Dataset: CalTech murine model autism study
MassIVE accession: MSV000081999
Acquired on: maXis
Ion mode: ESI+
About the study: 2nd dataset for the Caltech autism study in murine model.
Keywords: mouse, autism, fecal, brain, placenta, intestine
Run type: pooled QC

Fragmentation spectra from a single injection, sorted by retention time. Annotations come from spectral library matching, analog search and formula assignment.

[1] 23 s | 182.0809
119.048 | 14%; 123.044 | 30% C7H7O2+; 136.075 | 98% C8H10NO+; 137.078 | 6%; 147.045 | 14%; 165.054 | 81% C9H9O3+; 166.058 | 7%; 182.081 | 100% precursor
Interpretation: Putatively Tyrosine (C9H11NO3, [M+H]+): NC(Cc1ccc(O)cc1)C(=O)O

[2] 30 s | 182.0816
119.049 | 16% C8H7O+; 123.045 | 27% C7H7O2+; 136.076 | 100% C8H10NO+; 137.079 | 8%; 147.044 | 8% C9H7O2+; 165.055 | 65% C9H9O3+; 166.059 | 5%; 182.081 | 93% precursor
Interpretation: Tyrosine, C9H11NO3, [M+H]+, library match (level 2). SMILES NC(Cc1ccc(O)cc1)C(=O)O

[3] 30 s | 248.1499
85.028 | 21% C4H5O2+; 86.030 | 1%; 86.096 | 1% C5H12N+; 103.038 | 4%; 116.069 | 3%; 118.086 | 2% C5H12NO2+; 123.056 | 2%; 132.103 | 7%
144.101 | 2% C7H14NO2+; 145.049 | 4%; 175.117 | 1%; 189.076 | 7% C8H13O5+; 204.127 | 2%; 248.149 | 100% precursor
Interpretation: Lipid: CAR 4:0;O (C11H21NO5, [M+H]+).

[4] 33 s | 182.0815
119.049 | 11% C8H7O+; 123.044 | 23% C7H7O2+; 136.076 | 87% C8H10NO+; 137.079 | 7%; 147.044 | 9% C9H7O2+; 165.055 | 80% C9H9O3+; 166.058 | 6%; 182.081 | 100% precursor
Interpretation: Level 2: Tyrosine | C9H11NO3 | [M+H]+ | NC(Cc1ccc(O)cc1)C(=O)O Regioisomers cannot be ruled out by MS2.

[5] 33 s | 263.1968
86.097 | 18% C5H12N+; 132.102 | 100% C6H14NO2+; 133.105 | 5%
Interpretation: Composition C12H27N2O4+; not identified further.

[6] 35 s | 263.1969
85.029 | 5% C4H5O2+; 86.097 | 25% C5H12N+; 132.102 | 100% C6H14NO2+; 133.106 | 8%
Interpretation: Composition C12H27N2O4+; not identified further.

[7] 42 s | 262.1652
85.029 | 23% C4H5O2+; 113.055 | 2%; 114.067 | 4%; 130.051 | 3%; 144.104 | 2%; 145.050 | 9% C6H9O4+; 147.075 | 3%; 148.076 | 2% C9H10NO+
185.081 | 2% C9H13O4+; 215.140 | 2%; 243.041 | 3%; 244.024 | 2%; 244.046 | 2%; 262.164 | 100% precursor
Interpretation: CAR 5:0;O, C12H23NO5, [M+H]+; acylcarnitine by its class-specific fragments.

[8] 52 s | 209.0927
94.065 | 41% C6H8N+ (*c1ccccc1N); 118.066 | 15% C8H8N+; 120.044 | 14% C7H6NO+ (*C(=O)c1ccccc1N); 136.076 | 28% C8H10NO+ (*CC(=O)c1ccccc1N); 146.061 | 44% C9H8NO+; 147.065 | 5%; 150.054 | 13% C8H8NO2+; 163.086 | 20% C9H11N2O+
174.055 | 17% C10H8NO2+; 192.066 | 100% C10H10NO3+; 193.071 | 7%; 209.091 | 77% precursor
Interpretation: Kynurenine, C10H12N2O3, [M+H]+, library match (level 2). SMILES c1ccc(N)c(C(=O)CC(N)C(=O)O)c1

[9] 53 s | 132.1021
85.027 | 4%; 86.097 | 100% C5H12N+; 87.092 | 4%; 90.057 | 5%; 90.950 | 4%; 98.005 | 4%; 108.101 | 6%; 113.059 | 6%
114.966 | 5%; 117.075 | 6%; 132.101 | 97% precursor
Interpretation: Ion C6H14NO2+, likely [M+H]+ of C6H13NO2; structure open.
Ranked candidates for C6H13NO2 [M+H]+: Isoleucine, CCC(C)C(N)C(=O)O: 0.25 | Leucine, CC(C)CC(N)C(=O)O: 0.07 | other: 0.68

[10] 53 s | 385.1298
88.023 | 7%; 134.027 | 75% C4H8NO2S+; 136.062 | 100% C5H6N5+; 137.046 | 7%; 137.066 | 7%; 206.995 | 5%; 208.974 | 4%; 235.012 | 4%
250.073 | 24% C13H8N5O+; 250.987 | 8%; 251.079 | 5%; 385.128 | 40% precursor
Interpretation: Level 3: C14H20N6O5S | [M+H]+ | S-adenosylhomocysteine or isomer | c1nc(N)c2ncn(C3OC(CSCCC(N)C(=O)O)C(O)C3O)c2n1

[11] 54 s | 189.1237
86.096 | 100% C5H12N+; 87.099 | 8%; 98.972 | 11%; 105.056 | 5%; 112.074 | 4%; 127.037 | 4%; 134.995 | 6%; 144.123 | 5%
146.090 | 5%; 161.014 | 7%; 165.111 | 5%; 167.030 | 4%; 179.025 | 7%; 189.124 | 77% precursor
Interpretation: Ion C8H17N2O3+, likely [M+H]+ of C8H16N2O3; structure open.
Ranked candidates for C8H16N2O3 [M+H]+: Gly-Leu, CC(C)CC(NC(=O)CN)C(=O)O: 0.23 | other: 0.77

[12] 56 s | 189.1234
84.083 | 10%; 86.096 | 100% C5H12N+; 87.099 | 13%; 98.974 | 10%; 104.053 | 13%; 116.981 | 5%; 128.984 | 8%; 135.000 | 5%
142.123 | 6%; 143.117 | 17%; 161.014 | 8%; 162.993 | 4%; 171.110 | 9%; 189.124 | 75% precursor
Interpretation: Ion C8H17N2O3+, likely [M+H]+ of C8H16N2O3; structure open.

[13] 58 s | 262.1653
85.028 | 12% C4H5O2+; 86.032 | 1%; 86.097 | 1% C5H12N+; 101.061 | 1%; 142.031 | 1%; 144.102 | 1% C7H14NO2+; 145.050 | 7% C6H9O4+; 148.061 | 1% C5H10NO4+
185.079 | 1%; 203.087 | 1%; 204.125 | 1%; 245.058 | 1%; 262.165 | 100% precursor
Interpretation: acylcarnitine; CAR 5:0;O; C12H23NO5; [M+H]+.

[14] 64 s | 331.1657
120.081 | 59% C8H10N+; 121.084 | 5%; 166.087 | 100% C9H12NO2+; 167.090 | 11%
Interpretation: Composition C18H23N2O4+; not identified further.

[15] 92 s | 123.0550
78.036 | 2%; 80.049 | 4% C5H6N+; 123.055 | 100% precursor
Interpretation: C6H6N2O, seen as [M+H]+; assigned to Nicotinamide, NC(=O)c1cccnc1. Class: Pyridines and derivatives.
Ranked candidates for C6H6N2O [M+H]+: Nicotinamide, NC(=O)c1cccnc1: 0.94 | other: 0.06

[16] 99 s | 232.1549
85.028 | 24% C4H5O2+; 144.100 | 1%; 148.977 | 1%; 173.081 | 9% C8H13O4+; 186.110 | 1%; 232.155 | 100% precursor
Interpretation: Composition C11H22NO4+; not identified further.

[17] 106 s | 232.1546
85.028 | 18% C4H5O2+; 86.031 | 1%; 144.102 | 2% C7H14NO2+; 173.081 | 8% C8H13O4+; 174.086 | 1%; 232.154 | 100% precursor
Interpretation: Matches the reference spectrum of CAR 4:0: C11H21NO4, ion [M+H]+. The spectrum gives chain length, not branching or attachment site.

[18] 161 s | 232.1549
85.029 | 32% C4H5O2+; 86.098 | 19%; 98.983 | 4%; 102.076 | 4%; 112.109 | 4%; 130.032 | 3%; 142.948 | 3%; 144.956 | 3%
159.092 | 3%; 173.081 | 17% C8H13O4+; 174.969 | 4%; 185.164 | 5%; 205.020 | 4%; 232.154 | 100% precursor
Interpretation: Composition C11H22NO4+; not identified further.

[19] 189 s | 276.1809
85.029 | 14% C4H5O2+; 97.066 | 1% C6H9O+; 103.040 | 1% C4H7O3+; 115.075 | 2% C6H11O2+; 120.082 | 1% C8H10N+; 132.065 | 1%; 136.075 | 1% C8H10NO+; 144.102 | 1% C7H14NO2+
145.049 | 3% C6H9O4+; 199.098 | 2% C10H15O4+; 217.107 | 3% C10H17O5+; 276.181 | 100% precursor
Interpretation: CAR 6:0;O, C13H25NO5, [M+H]+; acylcarnitine by its class-specific fragments.

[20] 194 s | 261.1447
84.044 | 8% C4H6NO+; 86.097 | 22% C5H12N+; 130.049 | 8% C5H8NO3+; 132.102 | 46% C6H14NO2+; 133.105 | 2%; 198.114 | 7%; 244.119 | 11% C11H18NO5+; 245.118 | 2%
261.145 | 100% precursor
Interpretation: C11H20N2O5, seen as [M+H]+. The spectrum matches gamma-Glutamylleucine, C(CC(N)C(=O)O)C(=O)NC(CC(C)C)C(=O)O (MSI level 2). A positional isomer or stereoisomer could give the same spectrum.

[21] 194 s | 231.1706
85.027 | 11%; 86.097 | 73% C5H12N+; 87.099 | 4%; 116.073 | 3%; 118.088 | 5%; 129.101 | 4%; 173.128 | 4% C8H17N2O2+; 186.111 | 4%
188.117 | 4%; 200.107 | 4%; 231.172 | 100% precursor
Interpretation: Ion C11H23N2O3+, likely [M+H]+ of C11H22N2O3; structure open.

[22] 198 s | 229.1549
84.044 | 11% C4H6NO+; 86.097 | 41% C5H12N+; 116.070 | 81% C5H10NO2+; 117.070 | 3% C9H9+; 118.087 | 6% C5H12NO2+; 120.081 | 7% C8H10N+; 128.968 | 3%; 147.113 | 5% C6H15N2O2+
179.129 | 5%; 183.113 | 16% C9H15N2O2+; 185.166 | 6% C10H21N2O+; 207.022 | 6%; 229.156 | 100% precursor
Interpretation: Ion C11H21N2O3+, likely [M+H]+ of C11H20N2O3; structure open.
Ranked candidates for C11H20N2O3 [M+H]+: H-Ile-Pro-OH, CCC(C)C(N)C(=O)N1CCCC1C(=O)O: 0.19 | Leucylproline, CC(C)CC(N)C(=O)N1CCCC1C(=O)O: 0.10 | other: 0.71

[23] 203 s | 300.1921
84.081 | 5% C5H10N+; 86.096 | 8% C5H12N+; 129.103 | 5% C6H13N2O+; 183.150 | 6% C10H19N2O+; 187.108 | 100% C8H15N2O3+; 188.112 | 12%; 211.146 | 15%; 300.194 | 84% precursor
Interpretation: Ion C14H26N3O4+, likely [M+H]+ of C14H25N3O4; structure open.
Ranked candidates for C14H25N3O4 [M+H]+: Ile-Pro-Ala, CCC(C)C(N)C(=O)N1CCCC1C(=O)NC(C)C(=O)O: 0.14 | Leu-Pro-Ala, CC(C)CC(N)C(=O)N1CCCC1C(=O)NC(C)C(=O)O: 0.10 | other: 0.76

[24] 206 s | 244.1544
83.050 | 4% C5H7O+; 85.029 | 38% C4H5O2+; 86.032 | 4%; 101.059 | 3%; 110.071 | 2%; 129.102 | 3%; 130.087 | 2% C6H12NO2+; 144.101 | 4% C7H14NO2+
165.102 | 3%; 185.082 | 22%; 209.130 | 2%; 244.155 | 100% precursor
Interpretation: Fragments are those of a acylcarnitine. Mass fits CAR 5:1, C12H21NO4, as [M+H]+.

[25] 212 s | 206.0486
86.006 | 11% C3H4NS+; 132.011 | 68% C4H6NO2S+; 133.015 | 4%; 160.043 | 46% C6H10NO2S+; 161.045 | 3%; 188.071 | 3%; 206.048 | 100% precursor
Interpretation: Ion C7H12NO4S+, likely [M+H]+ of C7H11NO4S; structure open.
Ranked candidates for C7H11NO4S [M+H]+: 2-ethoxycarbonyl-1,3-thiazolidine-4-carboxylic acid, CCOC(=O)C1NC(C(=O)O)CS1: 0.18 | CC(C(=O)O)C1NC(C(=O)O)CS1 (in silico): 0.09 | other: 0.73

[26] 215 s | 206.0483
86.006 | 15% C3H4NS+; 86.989 | 4% C3H3OS+; 132.011 | 96% C4H6NO2S+; 160.043 | 61% C6H10NO2S+; 206.048 | 100% precursor
Interpretation: Ion C7H12NO4S+, likely [M+H]+ of C7H11NO4S; structure open.
Ranked candidates for C7H11NO4S [M+H]+: 2-ethoxycarbonyl-1,3-thiazolidine-4-carboxylic acid, CCOC(=O)C1NC(C(=O)O)CS1: 0.18 | CC(C(=O)O)C1NC(C(=O)O)CS1 (in silico): 0.09 | other: 0.73

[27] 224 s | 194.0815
76.040 | 100% C2H6NO2+; 91.054 | 60% C7H7+ benzyl/tropylium; 135.047 | 6%; 148.079 | 6%; 176.067 | 6%; 194.080 | 82% precursor
Interpretation: [M+H]+, C10H11NO3, O=C(O)CN=C(O)Cc1ccccc1, Phenylacetylglycine [level 2] A positional isomer or stereoisomer could give the same spectrum.

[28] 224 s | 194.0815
76.039 | 100% C2H6NO2+; 91.054 | 78% C7H7+ benzyl/tropylium; 92.058 | 6%; 176.072 | 4% C10H10NO2+; 194.081 | 71% precursor
Interpretation: C10H11NO3, seen as [M+H]+. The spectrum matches Phenylacetylglycine, O=C(O)CN=C(O)Cc1ccccc1 (MSI level 2).

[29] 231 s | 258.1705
85.029 | 17% C4H5O2+; 86.033 | 1%; 97.067 | 1%; 115.076 | 1% C6H11O2+; 144.102 | 2% C7H14NO2+; 199.097 | 10% C10H15O4+; 200.101 | 1%; 258.171 | 100% precursor
Interpretation: [M+H]+ of CAR 6:1, C13H23NO4 (rule-based lipid annotation).

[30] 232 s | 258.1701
85.028 | 15% C4H5O2+; 86.097 | 1% C5H12N+; 97.064 | 2% C6H9O+; 120.084 | 1%; 143.114 | 1%; 144.100 | 1%; 155.974 | 1%; 157.051 | 1%
158.996 | 1%; 199.096 | 9% C10H15O4+; 200.101 | 1%; 242.047 | 1%; 258.170 | 100% precursor
Interpretation: Composition C13H24NO4+; not identified further.

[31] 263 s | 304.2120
85.029 | 18% C4H5O2+; 86.031 | 1%; 103.038 | 1%; 125.095 | 2% C8H13O+; 143.107 | 1% C8H15O2+; 144.103 | 1%; 145.049 | 4% C6H9O4+; 227.128 | 3% C12H19O4+
245.137 | 2%; 304.212 | 100% precursor
Interpretation: CAR 8:0;O, C15H29NO5, [M+H]+; acylcarnitine by its class-specific fragments. Only the carbons, unsaturation and extra oxygens of the chain are known.

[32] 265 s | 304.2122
83.087 | 1% C6H11+; 85.029 | 12% C4H5O2+; 97.102 | 1% C7H13+; 103.040 | 1%; 104.052 | 1%; 120.082 | 1%; 125.095 | 2% C8H13O+; 144.101 | 1%
145.050 | 5% C6H9O4+; 227.127 | 3% C12H19O4+; 245.140 | 3%; 246.140 | 1%; 259.096 | 1%; 304.213 | 100% precursor
Interpretation: Fragments are those of a acylcarnitine. Mass fits CAR 8:0;O, C15H29NO5, as [M+H]+.

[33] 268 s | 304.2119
85.028 | 13% C4H5O2+; 97.101 | 1% C7H13+; 103.039 | 1% C4H7O3+; 125.096 | 2% C8H13O+; 144.101 | 1% C7H14NO2+; 145.050 | 3% C6H9O4+; 227.127 | 2%; 245.138 | 2% C12H21O5+
304.212 | 100% precursor
Interpretation: Lipid: CAR 8:0;O (C15H29NO5, [M+H]+).
